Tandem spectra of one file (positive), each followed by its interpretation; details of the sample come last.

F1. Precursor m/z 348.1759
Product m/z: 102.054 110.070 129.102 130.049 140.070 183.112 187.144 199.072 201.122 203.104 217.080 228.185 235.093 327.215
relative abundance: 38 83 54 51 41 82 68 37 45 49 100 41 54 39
ann: [C4H8NO2+] [C5H8N3+] [C6H13N2O+] [C5H8NO3+] [C7H10NO2+] [C9H15N2O2+] - [C11H9N3O+•] [C9H17N2O3+] [C11H13N3O+•] [C8H13N2O5+] - [C11H13N3O3+•] -
Assignment: Ion C14H26N3O7+, likely [M+H]+ of C14H25N3O7; structure open. Estimated probability 0.94. Eluted at 122 s.

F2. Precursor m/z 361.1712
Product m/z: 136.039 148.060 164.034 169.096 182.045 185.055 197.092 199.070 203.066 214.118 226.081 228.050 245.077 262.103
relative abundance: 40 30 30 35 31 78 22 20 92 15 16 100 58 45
ann: [C7H6NO2+] [C5H10NO4+] [C8H6NO3+] [C8H13N2O2+] [C8H8NO4+] [C7H9N2O4+] [C9H13N2O3+] [C8H11N2O4+] [C7H11N2O5+] [C9H16N3O3+] [C9H12N3O4+] [C9H10NO6+] [C9H13N2O6+] -
Assignment: Ion C14H25N4O7+, likely [M+H]+ of C14H24N4O7; structure open. Estimated probability 0.99. Eluted at 71 s.
Chance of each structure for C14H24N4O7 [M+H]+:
Val-Asn-Glu, CC(C)C(N)C(=O)NC(CC(N)=O)C(=O)NC(CCC(=O)O)C(=O)O: 47%
not listed: 53%

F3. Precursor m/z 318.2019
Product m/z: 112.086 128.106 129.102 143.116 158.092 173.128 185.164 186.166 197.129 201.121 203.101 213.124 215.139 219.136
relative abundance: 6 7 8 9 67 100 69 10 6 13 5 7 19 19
ann: [C5H10N3+] [C7H14NO+] [C6H13N2O+] - [C6H12N3O2+] [C8H17N2O2+] [C10H21N2O+] - - - - - [C10H19N2O3+] [C12H17N3O+•]
Assignment: Ion C14H28N3O5+, likely [M+H]+ of C14H27N3O5; structure open. Estimated probability 0.97. Eluted at 133 s.

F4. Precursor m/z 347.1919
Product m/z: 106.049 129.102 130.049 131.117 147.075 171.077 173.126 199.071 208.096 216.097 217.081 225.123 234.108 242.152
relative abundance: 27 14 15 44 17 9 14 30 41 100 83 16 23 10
ann: [C3H8NO3+] [C6H13N2O+] [C5H8NO3+] [C6H15N2O+] [C5H11N2O3+] - - [C8H11N2O4+] [C11H14NO3+] [C8H14N3O4+] [C8H13N2O5+] [C11H17N2O3+] [C8H16N3O5+] -
Assignment: Ion C14H27N4O6+, likely [M+H]+ of C14H26N4O6; structure open. Class: Polypeptides. Estimated probability 0.99. Eluted at 75 s.
Chance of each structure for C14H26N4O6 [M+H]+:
Ile-Gln-Ser, CCC(C)C(N)C(=O)NC(CCC(N)=O)C(=O)NC(CO)C(=O)O: 9%
Leu-Gln-Ser, CC(C)CC(N)C(=O)NC(CCC(N)=O)C(=O)NC(CO)C(=O)O: 6%
not listed: 85%

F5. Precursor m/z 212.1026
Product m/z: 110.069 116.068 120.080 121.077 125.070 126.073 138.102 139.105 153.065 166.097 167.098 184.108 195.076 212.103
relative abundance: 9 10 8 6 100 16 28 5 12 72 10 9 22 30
ann: - - [C8H10N+ (CH4N2O3 lost)] - [C6H9N2O+ (C3H5NO2 lost)] - [C7H12N3+ (C2H2O3 lost)] - [C7H9N2O2+ (C2H5NO lost)] [C8H12N3O+ (CH2O2 lost)] - [C8H14N3O2+ (CO lost)] [C9H11N2O3+ (NH3 lost)] [precursor]
Assignment: Ion C9H14N3O3+, likely [M+H]+ of C9H13N3O3; structure open. Estimated probability 0.95. Eluted at 110 s.

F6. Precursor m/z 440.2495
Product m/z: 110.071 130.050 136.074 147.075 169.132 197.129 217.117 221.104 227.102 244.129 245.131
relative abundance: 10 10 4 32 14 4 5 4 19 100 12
ann: [C5H8N3+] [C5H8NO3+] - [C5H11N2O3+] [C9H17N2O+] - [C9H17N2O4+] - [C10H15N2O4+] - -
Assignment: Ion C20H34N5O6+, likely [M+H]+ of C20H33N5O6; structure open. Estimated probability 0.95. Eluted at 130 s.
Chance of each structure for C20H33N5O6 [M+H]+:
CC(C)C(NC(=O)C1CCCN1)C(=O)N1CCCC1C(=O)NC(CCC(N)=O)C(=O)O (in silico): 24%
not listed: 76%

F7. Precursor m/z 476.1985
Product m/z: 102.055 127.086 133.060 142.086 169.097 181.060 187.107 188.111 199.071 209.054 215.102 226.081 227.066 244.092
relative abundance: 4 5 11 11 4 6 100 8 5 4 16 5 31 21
ann: [C4H8NO2+] [C6H11N2O+] [C4H9N2O3+] [C7H12NO2+] [C8H13N2O2+] [C8H9N2O3+] [C8H15N2O3+] - [C8H11N2O4+] - [C9H15N2O4+] [C9H12N3O4+] [C9H11N2O5+] [C9H14N3O5+]
Assignment: Ion C18H30N5O10+, likely [M+H]+ of C18H29N5O10; structure open. Estimated probability 0.97. Eluted at 99 s.
Chance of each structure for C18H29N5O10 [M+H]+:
CC(C)C(NC(=O)C(N)CC(=O)O)C(=O)NC(CCC(=O)O)C(=O)NC(CC(N)=O)C(=O)O (in silico): 19%
not listed: 81%

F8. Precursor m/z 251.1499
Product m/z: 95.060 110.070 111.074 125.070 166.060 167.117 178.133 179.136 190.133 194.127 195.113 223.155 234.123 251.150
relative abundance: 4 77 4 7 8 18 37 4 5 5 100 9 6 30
ann: [C5H7N2+] [C5H8N3+] - [C6H9N2O+] [C7H8N3O2+ (C5H11N lost)] [C9H15N2O+ (C3H4N2O lost)] [C10H16N3+ (C2H3NO2 lost)] - [C11H16N3+ (CH3NO2 lost)] [C10H16N3O+ (C2H3NO lost)] [C10H15N2O2+ (C2H4N2 lost)] [C11H19N4O+ (CO lost)] [C12H16N3O2+ (NH3 lost)] [precursor]
Assignment: Ion formula C12H19N4O2+; adduct and structure open. Estimated probability 0.97. Eluted at 98 s.

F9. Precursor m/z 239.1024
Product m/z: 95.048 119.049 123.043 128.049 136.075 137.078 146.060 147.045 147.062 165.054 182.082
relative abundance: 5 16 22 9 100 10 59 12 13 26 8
ann: [C6H7O+] [C8H7O+] [C7H7O2+] - [C8H10NO+] - - - - [C9H9O3+ (C2H6N2O lost)] -
Assignment: Tentative: Gly-Tyr (C11H14N2O4, [M+H]+), C(=O)(CN)NC(Cc1ccc(O)cc1)C(=O)O, or a close isomer. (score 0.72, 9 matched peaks). Eluted at 104 s.

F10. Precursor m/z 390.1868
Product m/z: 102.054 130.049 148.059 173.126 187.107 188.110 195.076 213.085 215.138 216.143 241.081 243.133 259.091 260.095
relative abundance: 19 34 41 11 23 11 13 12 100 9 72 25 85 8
ann: [C4H8NO2+] [C5H8NO3+] [C5H10NO4+] - [C8H15N2O3+] - [C9H11N2O3+] [C9H13N2O4+] [C10H19N2O3+] - [C10H13N2O5+] [C11H19N2O4+] [C10H15N2O6+] -
Assignment: Ion C16H28N3O8+, likely [M+H]+ of C16H27N3O8; structure open. Estimated probability 1.00. Eluted at 127 s.
Chance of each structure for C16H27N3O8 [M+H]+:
Ile-Glu-Glu, CCC(C)C(N)C(=O)NC(CCC(=O)O)C(=O)NC(CCC(=O)O)C(=O)O: 8%
Leu-Glu-Glu, CC(C)CC(N)C(=O)NC(CCC(=O)O)C(=O)NC(CCC(=O)O)C(=O)O: 8%
not listed: 84%

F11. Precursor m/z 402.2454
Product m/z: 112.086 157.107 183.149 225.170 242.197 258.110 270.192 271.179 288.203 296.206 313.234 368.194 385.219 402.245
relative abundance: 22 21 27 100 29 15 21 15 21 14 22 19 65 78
ann: [C5H10N3+] [C6H13N4O+] [C10H19N2O+] [C11H21N4O+] [C11H24N5O+] [C13H14N4O2+•] [C12H24N5O2+] [C15H21N5+•] - [C14H26N5O2+] [C14H29N6O2+ (C2H3NO3 lost)] - [C16H29N6O5+ (NH3 lost)] [precursor]
Assignment: Ion C16H32N7O5+, likely [M+H]+ of C16H31N7O5; structure open. Estimated probability 0.94. Eluted at 64 s.

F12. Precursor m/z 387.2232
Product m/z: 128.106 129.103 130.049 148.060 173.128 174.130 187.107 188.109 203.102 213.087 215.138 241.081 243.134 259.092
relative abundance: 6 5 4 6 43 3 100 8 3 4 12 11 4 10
ann: [C7H14NO+] [C6H13N2O+] - [C5H10NO4+] [C8H17N2O2+] - [C8H15N2O3+] - - - [C10H19N2O3+] [C10H13N2O5+] - [C10H15N2O6+]
Assignment: Ion C17H31N4O6+, likely [M+H]+ of C17H30N4O6; structure open. Estimated probability 0.99. Eluted at 125 s.
Chance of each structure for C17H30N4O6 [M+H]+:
CCC(C)C(NC(=O)C(N)CO)C(=O)N1CCCC1C(=O)NC(C)C(=O)O (in silico): 8%
CC(C)CC(NC(=O)C(N)CO)C(=O)N1CCCC1C(=O)NC(C)C(=O)O (in silico): 7%
CC(NC(=O)C1CCCN1C(=O)C(NC(=O)C(N)C(C)O)C(C)C)C(=O)O (in silico): 3%
not listed: 82%

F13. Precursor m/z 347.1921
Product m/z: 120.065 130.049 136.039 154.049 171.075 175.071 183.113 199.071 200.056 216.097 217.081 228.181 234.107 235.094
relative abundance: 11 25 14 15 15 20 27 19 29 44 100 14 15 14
ann: [C4H10NO3+] [C5H8NO3+] [C7H6NO2+] [C7H8NO3+] [C7H11N2O3+] [C6H11N2O4+] [C9H15N2O2+] [C8H11N2O4+] - [C8H14N3O4+] [C8H13N2O5+] - [C8H16N3O5+] [C11H13N3O3+•]
Assignment: Ion C14H27N4O6+, likely [M+H]+ of C14H26N4O6; structure open. Estimated probability 0.99. Eluted at 105 s.
Chance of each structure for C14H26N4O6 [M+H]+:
Ile-Asn-Thr, CCC(C)C(N)C(=O)NC(CC(N)=O)C(=O)NC(C(=O)O)C(C)O: 10%
Leu-Asn-Thr, CC(C)CC(N)C(=O)NC(CC(N)=O)C(=O)NC(C(=O)O)C(C)O: 8%
not listed: 82%

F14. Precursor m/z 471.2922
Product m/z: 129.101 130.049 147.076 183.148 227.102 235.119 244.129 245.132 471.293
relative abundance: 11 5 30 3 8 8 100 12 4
ann: [C6H13N2O+] [C5H8NO3+] [C5H11N2O3+] - - - [C10H18N3O4+] - [precursor]
Assignment: Ion formula C21H39N6O6+; adduct and structure open. Estimated probability 0.98. Eluted at 70 s.

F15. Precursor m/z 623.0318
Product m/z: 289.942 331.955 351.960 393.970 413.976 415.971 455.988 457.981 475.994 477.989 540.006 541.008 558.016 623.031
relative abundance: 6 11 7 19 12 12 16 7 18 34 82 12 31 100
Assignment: No confident match or formula. Eluted at 113 s.

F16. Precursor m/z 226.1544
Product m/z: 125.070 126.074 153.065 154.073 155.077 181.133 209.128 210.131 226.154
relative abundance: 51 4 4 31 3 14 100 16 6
ann: [C6H9N2O+] - [C7H9N2O2+ (C4H11N lost)] [C7H10N2O2+•] - [C10H17N2O+ (CH3NO lost)] [C11H17N2O2+ (NH3 lost)] - [precursor]
Assignment: Ion C11H20N3O2+, likely [M+H]+ of C11H19N3O2; structure open. Estimated probability 0.90. Eluted at 73 s.
Chance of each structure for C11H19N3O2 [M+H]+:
NCCCCC1NC(=O)C2CCCN2C1=O: 39%
not listed: 61%

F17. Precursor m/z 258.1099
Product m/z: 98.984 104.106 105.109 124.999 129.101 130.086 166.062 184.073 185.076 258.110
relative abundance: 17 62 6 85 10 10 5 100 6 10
ann: [H4O4P+] [C5H14NO+] - [C2H6O4P+] - - [C5H13NO3P+ (C3H8O3 lost)] [C5H15NO4P+ (C3H6O2 lost)] - [precursor]
Assignment: Tentative: Glycero-3-phosphocholine (C8H20NO6P, [M+H]+), [O-]P(=O)(OCC[N+](C)(C)C)OCC(O)CO, or a close isomer. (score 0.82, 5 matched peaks). Eluted at 63 s.

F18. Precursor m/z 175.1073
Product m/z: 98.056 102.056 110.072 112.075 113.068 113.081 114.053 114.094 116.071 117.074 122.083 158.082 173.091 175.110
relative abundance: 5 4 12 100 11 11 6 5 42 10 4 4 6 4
ann: - - - [C6H10NO+ (CH5NO2 lost)] - - - - [C5H10NO2+ (C2H5NO lost)] - - - - -
Assignment: Ion C7H15N2O3+, likely [M+H]+ of C7H14N2O3; structure open. Class: Carboxylic acids and derivatives. Estimated probability 0.94. Eluted at 68 s.
Chance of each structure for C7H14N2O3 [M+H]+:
N-Alpha-Acetyl-Ornithine, CC(=O)NC(CCCN)C(=O)O: 22%
not listed: 78%

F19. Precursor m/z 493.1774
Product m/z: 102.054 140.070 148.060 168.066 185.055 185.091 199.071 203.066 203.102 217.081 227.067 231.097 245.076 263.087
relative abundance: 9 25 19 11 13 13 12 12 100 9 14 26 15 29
ann: [C4H8NO2+] [C7H10NO2+] [C5H10NO4+] [C8H10NO3+] [C7H9N2O4+] [C8H13N2O3+] [C8H11N2O4+] [C7H11N2O5+] [C8H15N2O4+] [C8H13N2O5+] - [C9H15N2O5+] [C9H13N2O6+] [C9H15N2O7+]
Assignment: Ion C18H29N4O12+, likely [M+H]+ of C18H28N4O12; structure open. Estimated probability 0.91. Eluted at 82 s.
Chance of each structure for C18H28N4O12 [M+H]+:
CC(O)C(N)C(=O)NC(CCC(=O)O)C(=O)NC(CC(=O)O)C(=O)NC(CCC(=O)O)C(=O)O (in silico): 12%
not listed: 88%

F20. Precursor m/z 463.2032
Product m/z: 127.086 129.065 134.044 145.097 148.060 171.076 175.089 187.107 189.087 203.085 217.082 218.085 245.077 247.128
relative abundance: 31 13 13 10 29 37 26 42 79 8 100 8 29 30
ann: [C6H11N2O+] [C5H9N2O2+] [C4H8NO4+] [C6H13N2O2+] [C5H10NO4+] [C7H11N2O3+] - [C8H15N2O3+] [C7H13N2O4+] [C16H11+] [C8H13N2O5+] - - [C10H19N2O5+]
Assignment: Ion C18H31N4O10+, likely [M+H]+ of C18H30N4O10; structure open. Estimated probability 0.94. Eluted at 104 s.
Chance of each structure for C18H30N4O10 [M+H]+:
CC(C)C(NC(=O)C(CC(=O)O)NC(=O)C(N)C(C)O)C(=O)NC(CCC(=O)O)C(=O)O (in silico): 10%
not listed: 90%

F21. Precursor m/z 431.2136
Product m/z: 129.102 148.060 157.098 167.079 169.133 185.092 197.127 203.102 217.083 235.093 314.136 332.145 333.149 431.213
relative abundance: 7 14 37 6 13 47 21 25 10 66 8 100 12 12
ann: [C6H13N2O+] [C5H10NO4+] - - [C9H17N2O+] [C8H13N2O3+] [C10H17N2O2+] [C8H15N2O4+] [C11H11N3O2+•] - - [C13H22N3O7+ (C5H9NO lost)] - [precursor]
Assignment: Ion C18H31N4O8+, likely [M+H]+ of C18H30N4O8; structure open. Class: Polypeptides. Estimated probability 0.92. Eluted at 106 s.
Chance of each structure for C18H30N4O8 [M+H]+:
CC(C)C(N)C(=O)N1CCCC1C(=O)NC(CO)C(=O)NC(CCC(=O)O)C(=O)O (in silico): 19%
not listed: 81%

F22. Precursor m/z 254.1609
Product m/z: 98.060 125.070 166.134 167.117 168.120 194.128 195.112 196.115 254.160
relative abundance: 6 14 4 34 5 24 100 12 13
ann: [C5H8NO+] [C6H9N2O+] [C9H16N3+ (C2H4N2O2 lost)] [C9H15N2O+ (C2H5N3O lost)] - [C10H16N3O+ (CH4N2O lost)] [C10H15N2O2+ (CH5N3 lost)] - [precursor]
Assignment: Ion formula C11H20N5O2+; adduct and structure open. Estimated probability 1.00. Eluted at 75 s.

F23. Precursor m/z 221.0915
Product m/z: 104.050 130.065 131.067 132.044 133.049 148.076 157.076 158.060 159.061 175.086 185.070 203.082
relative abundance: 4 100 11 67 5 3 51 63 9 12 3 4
ann: - [C9H8N+ (C2H5NO3 lost)] - [C8H6NO+ (C3H7NO2 lost)] - - [C10H9N2+ (CH2O2 + H2O lost)] [C10H8NO+ (CH5NO2 lost)] - [C10H11N2O+ (CH2O2 lost)] - -
Assignment: Ion C11H13N2O3+, likely [M+H]+ of C11H12N2O3; structure open. Estimated probability 0.99. Eluted at 118 s.
Chance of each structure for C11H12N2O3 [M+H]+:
Oxindolylalanine, NC(CC1C(=O)Nc2ccccc21)C(=O)O: 39%
2-amino-3-(3-hydroxyindol-3-yl)propanoic acid, NC(CC1(O)C=Nc2ccccc21)C(=O)O: 5%
2-(3-amino-2-oxo-3,4-dihydro-1H-quinolin-4-yl)acetic acid, NC1C(=O)Nc2ccccc2C1CC(=O)O: 4%
NC1CC2(O)C(O)c3ccccc3N2C1=O (in silico): 3%
not listed: 49%

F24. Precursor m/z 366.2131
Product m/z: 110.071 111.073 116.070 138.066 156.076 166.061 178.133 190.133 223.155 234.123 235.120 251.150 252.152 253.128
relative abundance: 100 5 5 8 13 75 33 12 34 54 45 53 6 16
ann: [C5H8N3+] - [C5H10NO2+] [C6H8N3O+] [C6H10N3O2+] [C7H8N3O2+] [C10H16N3+] [C11H16N3+] [C11H19N4O+] [C12H16N3O2+] [C13H17NO3+•] [C12H19N4O2+] - [C11H17N4O3+]
Assignment: Ion C17H28N5O4+, likely [M+H]+ of C17H27N5O4; structure open. Estimated probability 0.99. Eluted at 98 s.
Chance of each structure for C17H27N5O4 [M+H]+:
CC(C)CC(N)C(=O)NC(Cc1cnc[nH]1)C(=O)N1CCCC1C(=O)O: 47%
CCC(C)C(N)C(=O)NC(Cc1cnc[nH]1)C(=O)N1CCCC1C(=O)O: 11%
not listed: 42%

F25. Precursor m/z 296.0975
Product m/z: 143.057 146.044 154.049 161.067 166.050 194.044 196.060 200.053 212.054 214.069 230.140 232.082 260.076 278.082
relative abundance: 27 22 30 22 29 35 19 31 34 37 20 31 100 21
ann: - [C5H8NO4+] [C7H8NO3+] - [C8H8NO3+] [C9H8NO4+] [C9H10NO4+] - [C9H10NO5+ (CH8O4 lost)] [C9H12NO5+ (CH6O4 lost)] - - [C10H14NO7+ (2 H2O lost)] -
Assignment: Ion C10H18NO9+, likely [M+H]+ of C10H17NO9; structure open. Class: Carboxylic acids and derivatives. Estimated probability 0.98. Eluted at 91 s.
Chance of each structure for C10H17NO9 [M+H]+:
O=C(O)CC(NCC(=O)C(O)C(O)C(O)CO)C(=O)O: 18%
not listed: 82%

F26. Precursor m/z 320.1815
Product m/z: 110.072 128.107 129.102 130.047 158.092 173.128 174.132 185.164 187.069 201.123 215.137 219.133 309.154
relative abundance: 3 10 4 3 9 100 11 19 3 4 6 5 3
ann: - [C7H14NO+] [C6H13N2O+] - [C6H12N3O2+] [C8H17N2O2+] - [C10H21N2O+] - - [C10H19N2O3+] [C9H19N2O4+] -
Assignment: Ion C13H26N3O6+, likely [M+H]+ of C13H25N3O6; structure open. Estimated probability 0.98. Eluted at 130 s.

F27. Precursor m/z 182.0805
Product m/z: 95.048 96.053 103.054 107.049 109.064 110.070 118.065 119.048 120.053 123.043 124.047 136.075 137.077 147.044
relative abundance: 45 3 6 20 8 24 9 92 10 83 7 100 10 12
ann: [C6H7O+ (C3H5NO2 lost)] - [C8H7+ (CH5NO3 lost)] [C7H7O+ (C2H5NO2 lost)] [C7H9O+ (C2H3NO2 lost)] - - [C8H7O+ (CH5NO2 lost)] - [C7H7O2+ (C2H5NO lost)] - [C8H10NO+ (CH2O2 lost)] - [C9H7O2+ (H2O + NH3 lost)]
Assignment: Formula C9H11NO3, ion [M+H]+. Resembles Tyrosine (NC(Cc1ccc(O)cc1)C(=O)O) but not peak for peak; possibly an isomer. The isomer o-Tyrosine (NC(Cc1ccccc1O)C(=O)O) fits about as well. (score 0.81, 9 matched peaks). Eluted at 97 s.

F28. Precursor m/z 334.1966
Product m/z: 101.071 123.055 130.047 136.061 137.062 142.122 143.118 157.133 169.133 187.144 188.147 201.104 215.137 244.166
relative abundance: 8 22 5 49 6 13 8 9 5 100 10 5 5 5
ann: [C4H9N2O+] [C6H7N2O+] - - - [C8H16NO+] [C7H15N2O+] [C8H17N2O+] [C9H17N2O+] [C9H19N2O2+] - - [C10H19N2O3+] -
Assignment: Ion C14H28N3O6+, likely [M+H]+ of C14H27N3O6; structure open. Estimated probability 0.91. Eluted at 133 s.

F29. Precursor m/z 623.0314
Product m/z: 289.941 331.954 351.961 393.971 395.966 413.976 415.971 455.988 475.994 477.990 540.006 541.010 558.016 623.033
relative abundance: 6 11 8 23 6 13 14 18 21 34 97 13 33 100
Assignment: Unknown. Eluted at 78 s.

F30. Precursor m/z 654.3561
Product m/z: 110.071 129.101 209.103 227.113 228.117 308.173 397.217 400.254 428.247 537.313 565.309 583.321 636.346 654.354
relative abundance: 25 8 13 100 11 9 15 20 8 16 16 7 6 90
ann: [C5H8N3+] [C6H13N2O+] [C9H13N4O2+] [C9H15N4O3+] - - - - - - - - [C28H46N9O8+ (H2O lost)] [precursor]
Assignment: Ion C28H48N9O9+, likely [M+H]+ of C28H47N9O9; structure open. Class: Polypeptides. Estimated probability 0.98. Eluted at 95 s.

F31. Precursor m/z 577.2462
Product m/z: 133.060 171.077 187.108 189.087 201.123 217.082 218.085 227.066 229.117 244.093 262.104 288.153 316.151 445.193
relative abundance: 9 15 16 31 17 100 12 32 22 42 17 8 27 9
ann: [C4H9N2O3+] [C10H9N3+•] - - [C9H17N2O3+] - - - [C10H17N2O4+] [C11H16O6+•] - - - -
Assignment: Ion C22H37N6O12+, likely [M+H]+ of C22H36N6O12; structure open. Estimated probability 0.93. Eluted at 86 s.

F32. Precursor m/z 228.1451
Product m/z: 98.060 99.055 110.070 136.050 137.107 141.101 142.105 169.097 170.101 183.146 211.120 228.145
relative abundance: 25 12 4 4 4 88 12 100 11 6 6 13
ann: [C5H8NO+] [C4H7N2O+] - - - [C7H13N2O+ (C2H5N3O lost)] - [C8H13N2O2+ (CH5N3 lost)] - - - [precursor]
Assignment: Ion C9H18N5O2+, likely [M+H]+ of C9H17N5O2; structure open. Estimated probability 0.99. Eluted at 63 s.
Chance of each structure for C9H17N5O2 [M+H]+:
CC1NC(=O)C(CCCNC(=N)N)NC1=O (in silico): 15%
not listed: 85%

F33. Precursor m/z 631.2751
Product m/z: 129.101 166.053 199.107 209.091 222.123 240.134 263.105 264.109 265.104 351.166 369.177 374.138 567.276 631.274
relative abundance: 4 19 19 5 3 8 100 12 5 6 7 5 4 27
ann: [C6H13N2O+] [C5H12NO3S+] [C9H15N2O3+] [C10H13N2O3+] - [C11H18N3O3+] - - - - - - - [precursor]
Assignment: Ion C26H43N6O10S+, likely [M+H]+ of C26H42N6O10S; structure open. Estimated probability 0.93. Eluted at 105 s.
Chance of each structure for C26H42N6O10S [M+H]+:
CS(=O)CCC(NC(=O)C1CCCN1C(=O)C(CCC(=O)O)NC(=O)C(CCCCN)NC(=O)C1CCC(=O)N1)C(=O)O (in silico): 23%
not listed: 77%

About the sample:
Sample origin: Cutibacterium acnes
MS platform: maXis
Medium: BHI broth, anaerobic
Strain: KPA171202
Material: culture supernatant
Treatment: monoculture
Time: day 8
Extract: methanol-water (4:1)
Data set: C.acnes and S.aureus BHI coculture
